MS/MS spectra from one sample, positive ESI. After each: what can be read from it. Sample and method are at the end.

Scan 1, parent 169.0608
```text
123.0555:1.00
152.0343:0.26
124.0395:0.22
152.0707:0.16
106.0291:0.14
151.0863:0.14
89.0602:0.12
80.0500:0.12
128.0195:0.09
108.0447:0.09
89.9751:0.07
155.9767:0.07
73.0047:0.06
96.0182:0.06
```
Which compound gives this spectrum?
C7H9N2O3+; most likely C7H8N2O3 as [M+H]+. No structure assigned. tR 20 s.
Peaks: 80.0500 C5H6N+ loss of C2H3NO3; 106.0291 C6H4NO+ loss of CH5NO2; 108.0447 C6H6NO+ loss of CH3NO2; 123.0555 C6H7N2O+ loss of CH2O2; 124.0395 C6H6NO2+ loss of CH3NO; 152.0343 C7H6NO3+ loss of NH3

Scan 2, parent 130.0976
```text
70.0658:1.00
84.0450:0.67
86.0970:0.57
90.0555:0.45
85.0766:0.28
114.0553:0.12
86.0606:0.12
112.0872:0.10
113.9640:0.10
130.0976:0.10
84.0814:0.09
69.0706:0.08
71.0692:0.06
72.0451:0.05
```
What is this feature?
C5H12N3O+; most likely C5H11N3O as [M+H]+. No structure assigned. tR 20 s.
Peaks: 70.0658 C4H8N+ loss of CH4N2O; 72.0451 C3H6NO+ loss of C2H6N2; 84.0450 C4H6NO+ loss of CH6N2; 85.0766 C4H9N2+ loss of CH3NO; 86.0606 C4H8NO+ loss of CH4N2; 112.0872 C5H10N3+ loss of H2O; 130.0976 C5H12N3O+ (precursor)

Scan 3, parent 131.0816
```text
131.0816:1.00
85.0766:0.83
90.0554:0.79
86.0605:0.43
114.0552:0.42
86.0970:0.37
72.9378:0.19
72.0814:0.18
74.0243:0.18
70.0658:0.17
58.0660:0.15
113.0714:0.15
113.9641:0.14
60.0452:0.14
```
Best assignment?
Composition C5H11N2O2+; not identified further. Likely class: Carboxylic acids and derivatives. tR 96 s.
Peaks: 58.0660 C3H8N+ loss of C2H3NO2; 60.0452 C2H6NO+ loss of C3H5NO; 70.0658 C4H8N+ loss of CH3NO2; 72.0814 C4H10N+ loss of CHNO2; 74.0243 C2H4NO2+ loss of C3H7N; 85.0766 C4H9N2+ loss of CH2O2; 86.0605 C4H8NO+ loss of CH3NO; 90.0554 C3H8NO2+ loss of C2H3N; 113.0714 C5H9N2O+ loss of H2O; 114.0552 C5H8NO2+ loss of NH3; 131.0816 C5H11N2O2+ (precursor)

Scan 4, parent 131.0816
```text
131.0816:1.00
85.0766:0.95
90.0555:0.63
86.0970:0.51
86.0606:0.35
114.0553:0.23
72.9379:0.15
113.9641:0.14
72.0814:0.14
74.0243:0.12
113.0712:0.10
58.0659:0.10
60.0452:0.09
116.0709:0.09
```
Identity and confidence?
Composition C5H11N2O2+; not identified further. Likely class: Carboxylic acids and derivatives. tR 65 s.
Peaks: 58.0659 C3H8N+ loss of C2H3NO2; 60.0452 C2H6NO+ loss of C3H5NO; 72.0814 C4H10N+ loss of CHNO2; 74.0243 C2H4NO2+ loss of C3H7N; 85.0766 C4H9N2+ loss of CH2O2; 86.0606 C4H8NO+ loss of CH3NO; 90.0555 C3H8NO2+ loss of C2H3N; 113.0712 C5H9N2O+ loss of H2O; 114.0553 C5H8NO2+ loss of NH3; 131.0816 C5H11N2O2+ (precursor)

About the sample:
Species: Homo sapiens
Acquired on: Q Exactive
Study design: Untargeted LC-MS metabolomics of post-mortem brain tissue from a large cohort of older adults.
Material: brain tissue
Dataset: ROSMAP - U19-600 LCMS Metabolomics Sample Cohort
Keywords: brain
